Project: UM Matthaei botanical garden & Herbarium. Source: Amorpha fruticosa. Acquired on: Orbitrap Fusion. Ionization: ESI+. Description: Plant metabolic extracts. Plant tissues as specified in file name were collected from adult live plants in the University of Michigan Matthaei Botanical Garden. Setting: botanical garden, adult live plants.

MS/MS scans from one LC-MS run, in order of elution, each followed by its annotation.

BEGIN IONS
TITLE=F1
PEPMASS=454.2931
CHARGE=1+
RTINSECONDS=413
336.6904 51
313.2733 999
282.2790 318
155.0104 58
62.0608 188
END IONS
Lipid: LPE 16:0 (C21H44NO7P, [M+H]+).
Peak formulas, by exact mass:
m/z 62.0608 C2H8NO+
m/z 155.0104 C3H8O5P+
m/z 282.2790 C18H36NO+ loss of C3H9O6P
m/z 313.2733 C19H37O3+ loss of C2H8NO4P

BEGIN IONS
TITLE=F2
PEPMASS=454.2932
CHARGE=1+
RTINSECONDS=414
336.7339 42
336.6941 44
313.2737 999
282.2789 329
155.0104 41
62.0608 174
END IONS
Lipid: LPE 16:0 (C21H44NO7P, [M+H]+).
Peak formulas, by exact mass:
m/z 62.0608 C2H8NO+
m/z 155.0104 C3H8O5P+
m/z 282.2789 C18H36NO+ loss of C3H9O6P
m/z 313.2737 C19H37O3+ loss of C2H8NO4P

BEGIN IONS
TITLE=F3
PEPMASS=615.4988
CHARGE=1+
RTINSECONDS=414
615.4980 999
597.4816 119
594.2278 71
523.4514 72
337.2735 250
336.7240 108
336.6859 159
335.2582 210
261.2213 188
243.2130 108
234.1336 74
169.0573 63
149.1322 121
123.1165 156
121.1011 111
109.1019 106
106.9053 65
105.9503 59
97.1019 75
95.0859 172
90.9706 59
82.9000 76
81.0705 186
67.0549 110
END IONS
Tentative composition C39H67O5+.
Peak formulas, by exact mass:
m/z 67.0549 C5H7+
m/z 81.0705 C6H9+
m/z 95.0859 C7H11+
m/z 97.1019 C7H13+
m/z 109.1019 C8H13+
m/z 121.1011 C9H13+
m/z 123.1165 C9H15+
m/z 149.1322 C11H17+
m/z 261.2213 C18H29O+
m/z 335.2582 C21H35O3+
m/z 337.2735 C21H37O3+
m/z 523.4514 C36H59O2+ loss of C3H8O3
m/z 615.4980 C39H67O5+ precursor

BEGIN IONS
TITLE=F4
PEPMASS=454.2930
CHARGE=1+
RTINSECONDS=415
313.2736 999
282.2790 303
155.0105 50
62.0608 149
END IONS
[M+H]+ of LPE 16:0, C21H44NO7P (rule-based lipid annotation). Branching and the place of the chain on the backbone are not determined.
Peak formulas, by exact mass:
m/z 62.0608 C2H8NO+
m/z 155.0105 C3H8O5P+
m/z 282.2790 C18H36NO+ loss of C3H9O6P
m/z 313.2736 C19H37O3+ loss of C2H8NO4P

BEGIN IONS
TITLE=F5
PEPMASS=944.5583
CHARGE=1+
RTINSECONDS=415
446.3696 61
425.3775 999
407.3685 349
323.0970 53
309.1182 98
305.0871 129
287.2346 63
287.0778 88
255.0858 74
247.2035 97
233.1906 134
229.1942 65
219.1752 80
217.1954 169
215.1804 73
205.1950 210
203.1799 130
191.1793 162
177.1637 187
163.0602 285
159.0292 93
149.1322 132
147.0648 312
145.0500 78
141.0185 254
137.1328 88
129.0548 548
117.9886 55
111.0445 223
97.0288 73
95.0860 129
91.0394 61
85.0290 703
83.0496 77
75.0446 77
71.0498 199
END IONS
[M+NH4]+ of C48H78O17; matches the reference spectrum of C1C=C2C3CC(C)(C)CC(O)C3(C)CCC2(C)C2(C)CCC3C(C)(C)C(OC4OC(C(=O)O)C(O)C(O)C4OC4OC(CO)C(O)C(O)C4OC4OC(C)C(O)C(O)C4O)CCC3(C)C12. Stereochemistry is not determined. Belongs to Lipids and lipid-like molecules / Prenol lipids.
Peak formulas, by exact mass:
m/z 71.0498 C4H7O+
m/z 85.0290 C4H5O2+
m/z 111.0445 C6H7O2+
m/z 129.0548 C6H9O3+
m/z 141.0185 C6H5O4+
m/z 145.0500 C6H9O4+
m/z 147.0648 C6H11O4+
m/z 159.0292 C6H7O5+
m/z 163.0602 C6H11O5+
m/z 177.1637 C13H21+
m/z 191.1793 C14H23+
m/z 203.1799 C15H23+
m/z 205.1950 C15H25+
m/z 215.1804 C16H23+
m/z 217.1954 C16H25+
m/z 219.1752 C15H23O+
m/z 233.1906 C16H25O+
m/z 287.0778 C12H15O8+
m/z 305.0871 C12H17O9+
m/z 309.1182 C12H21O9+
m/z 323.0970 C12H19O10+
m/z 407.3685 C30H47+
m/z 425.3775 C30H49O+

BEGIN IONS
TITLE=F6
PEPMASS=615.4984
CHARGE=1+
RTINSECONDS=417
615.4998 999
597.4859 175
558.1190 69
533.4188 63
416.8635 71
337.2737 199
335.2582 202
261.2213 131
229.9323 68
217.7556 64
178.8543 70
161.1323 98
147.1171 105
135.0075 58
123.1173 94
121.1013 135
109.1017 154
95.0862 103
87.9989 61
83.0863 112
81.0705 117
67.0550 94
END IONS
Tentative composition C39H67O5+.
Peak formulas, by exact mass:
m/z 67.0550 C5H7+
m/z 81.0705 C6H9+
m/z 83.0863 C6H11+
m/z 95.0862 C7H11+
m/z 109.1017 C8H13+
m/z 121.1013 C9H13+
m/z 123.1173 C9H15+
m/z 147.1171 C11H15+
m/z 161.1323 C12H17+
m/z 261.2213 C18H29O+
m/z 335.2582 C21H35O3+
m/z 337.2737 C21H37O3+
m/z 615.4998 C39H67O5+ precursor

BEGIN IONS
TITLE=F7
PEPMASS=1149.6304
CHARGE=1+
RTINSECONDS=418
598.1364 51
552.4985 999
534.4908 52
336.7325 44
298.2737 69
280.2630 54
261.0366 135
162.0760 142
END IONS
No annotation.

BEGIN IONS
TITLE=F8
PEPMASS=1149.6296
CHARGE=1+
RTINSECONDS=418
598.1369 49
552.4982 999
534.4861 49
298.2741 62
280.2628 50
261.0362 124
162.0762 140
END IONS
Unknown.

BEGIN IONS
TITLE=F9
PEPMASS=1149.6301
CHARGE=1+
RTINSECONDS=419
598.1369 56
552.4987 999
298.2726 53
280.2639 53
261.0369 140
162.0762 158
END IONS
No annotation.

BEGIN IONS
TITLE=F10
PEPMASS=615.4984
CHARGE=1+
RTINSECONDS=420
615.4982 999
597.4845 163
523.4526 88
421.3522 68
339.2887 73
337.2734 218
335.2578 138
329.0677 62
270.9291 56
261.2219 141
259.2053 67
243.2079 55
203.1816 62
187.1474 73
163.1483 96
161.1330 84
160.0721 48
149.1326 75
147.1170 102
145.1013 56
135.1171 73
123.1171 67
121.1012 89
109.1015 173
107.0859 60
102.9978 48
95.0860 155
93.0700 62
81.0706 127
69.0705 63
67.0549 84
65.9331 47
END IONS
Likely formula C39H66O5 ([M+H]+, ion C39H67O5+). Class: Glycerolipids.
Peak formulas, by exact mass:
m/z 67.0549 C5H7+
m/z 69.0705 C5H9+
m/z 81.0706 C6H9+
m/z 93.0700 C7H9+
m/z 95.0860 C7H11+
m/z 107.0859 C8H11+
m/z 109.1015 C8H13+
m/z 121.1012 C9H13+
m/z 123.1171 C9H15+
m/z 135.1171 C10H15+
m/z 145.1013 C11H13+
m/z 147.1170 C11H15+
m/z 149.1326 C11H17+
m/z 161.1330 C12H17+
m/z 163.1483 C12H19+
m/z 259.2053 C18H27O+
m/z 261.2219 C18H29O+
m/z 335.2578 C21H35O3+
m/z 337.2734 C21H37O3+
m/z 523.4526 C36H59O2+ loss of C3H8O3
m/z 615.4982 C39H67O5+ precursor

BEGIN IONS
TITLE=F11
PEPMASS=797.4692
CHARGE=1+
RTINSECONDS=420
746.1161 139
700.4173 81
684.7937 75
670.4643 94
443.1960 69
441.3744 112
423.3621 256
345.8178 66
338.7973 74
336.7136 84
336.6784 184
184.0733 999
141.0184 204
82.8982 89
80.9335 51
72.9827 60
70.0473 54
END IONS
No confident match or formula.

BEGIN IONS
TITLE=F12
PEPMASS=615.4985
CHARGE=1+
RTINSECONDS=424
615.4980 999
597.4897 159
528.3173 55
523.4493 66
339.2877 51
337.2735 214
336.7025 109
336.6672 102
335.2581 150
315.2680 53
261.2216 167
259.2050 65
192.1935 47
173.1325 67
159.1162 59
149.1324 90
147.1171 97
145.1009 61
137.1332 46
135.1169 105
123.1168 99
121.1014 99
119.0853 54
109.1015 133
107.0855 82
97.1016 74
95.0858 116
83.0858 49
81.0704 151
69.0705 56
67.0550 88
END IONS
Likely formula C39H66O5 ([M+H]+, ion C39H67O5+). Class: Glycerolipids.
Peak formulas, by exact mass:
m/z 67.0550 C5H7+
m/z 69.0705 C5H9+
m/z 81.0704 C6H9+
m/z 83.0858 C6H11+
m/z 95.0858 C7H11+
m/z 97.1016 C7H13+
m/z 107.0855 C8H11+
m/z 109.1015 C8H13+
m/z 119.0853 C9H11+
m/z 121.1014 C9H13+
m/z 123.1168 C9H15+
m/z 135.1169 C10H15+
m/z 137.1332 C10H17+
m/z 145.1009 C11H13+
m/z 147.1171 C11H15+
m/z 149.1324 C11H17+
m/z 173.1325 C13H17+
m/z 261.2216 C18H29O+
m/z 315.2680 C22H35O+
m/z 335.2581 C21H35O3+
m/z 337.2735 C21H37O3+
m/z 597.4897 C39H65O4+ loss of H2O
m/z 615.4980 C39H67O5+ precursor

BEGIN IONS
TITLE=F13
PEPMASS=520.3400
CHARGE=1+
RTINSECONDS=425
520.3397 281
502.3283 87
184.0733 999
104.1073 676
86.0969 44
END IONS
Level 3: LPC 18:2 | C26H50NO7P | [M+H]+. Double-bond position and branching are not determined.
Peak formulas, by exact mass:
m/z 86.0969 C5H12N+
m/z 104.1073 C5H14NO+
m/z 184.0733 C5H15NO4P+
m/z 520.3397 C26H51NO7P+ precursor

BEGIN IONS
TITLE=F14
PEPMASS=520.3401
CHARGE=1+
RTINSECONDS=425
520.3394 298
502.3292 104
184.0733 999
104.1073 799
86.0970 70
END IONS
Fragments are those of a lysophosphatidylcholine. Mass fits LPC 18:2, C26H50NO7P, as [M+H]+.
Peak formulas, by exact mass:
m/z 86.0970 C5H12N+
m/z 104.1073 C5H14NO+
m/z 184.0733 C5H15NO4P+
m/z 502.3292 C26H49NO6P+ loss of H2O
m/z 520.3394 C26H51NO7P+ precursor

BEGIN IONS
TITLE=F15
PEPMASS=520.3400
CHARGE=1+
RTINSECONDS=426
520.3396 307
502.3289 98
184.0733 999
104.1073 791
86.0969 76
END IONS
LPC 18:2, C26H50NO7P, [M+H]+; lysophosphatidylcholine by its class-specific fragments.
Peak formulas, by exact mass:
m/z 86.0969 C5H12N+
m/z 104.1073 C5H14NO+
m/z 184.0733 C5H15NO4P+
m/z 502.3289 C26H49NO6P+ loss of H2O
m/z 520.3396 C26H51NO7P+ precursor

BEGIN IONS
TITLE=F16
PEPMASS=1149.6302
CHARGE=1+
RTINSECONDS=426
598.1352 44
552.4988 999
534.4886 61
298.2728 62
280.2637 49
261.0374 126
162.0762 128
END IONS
No confident match or formula.

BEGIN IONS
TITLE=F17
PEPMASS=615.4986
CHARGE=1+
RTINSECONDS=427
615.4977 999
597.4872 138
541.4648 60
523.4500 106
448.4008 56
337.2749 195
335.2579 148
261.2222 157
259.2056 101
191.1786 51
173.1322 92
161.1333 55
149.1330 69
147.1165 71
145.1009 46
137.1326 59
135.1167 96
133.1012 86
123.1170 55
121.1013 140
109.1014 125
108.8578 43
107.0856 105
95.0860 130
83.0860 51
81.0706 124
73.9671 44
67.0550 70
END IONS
Ion formula C39H67O5+; adduct and structure open. Class: Glycerolipids.
Peak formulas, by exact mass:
m/z 67.0550 C5H7+
m/z 81.0706 C6H9+
m/z 83.0860 C6H11+
m/z 95.0860 C7H11+
m/z 107.0856 C8H11+
m/z 109.1014 C8H13+
m/z 121.1013 C9H13+
m/z 123.1170 C9H15+
m/z 133.1012 C10H13+
m/z 135.1167 C10H15+
m/z 137.1326 C10H17+
m/z 145.1009 C11H13+
m/z 147.1165 C11H15+
m/z 149.1330 C11H17+
m/z 161.1333 C12H17+
m/z 173.1322 C13H17+
m/z 259.2056 C18H27O+
m/z 261.2222 C18H29O+
m/z 335.2579 C21H35O3+
m/z 337.2749 C21H37O3+
m/z 541.4648 C36H61O3+ loss of C3H6O2
m/z 597.4872 C39H65O4+ loss of H2O
m/z 615.4977 C39H67O5+ precursor

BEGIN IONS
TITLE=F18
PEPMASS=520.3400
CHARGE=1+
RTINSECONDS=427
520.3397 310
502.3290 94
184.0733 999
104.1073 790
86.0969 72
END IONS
Fragments are those of a lysophosphatidylcholine. Mass fits LPC 18:2, C26H50NO7P, as [M+H]+. Double-bond position and branching are not determined.
Peak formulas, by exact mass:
m/z 86.0969 C5H12N+
m/z 104.1073 C5H14NO+
m/z 184.0733 C5H15NO4P+
m/z 502.3290 C26H49NO6P+ loss of H2O
m/z 520.3397 C26H51NO7P+ precursor
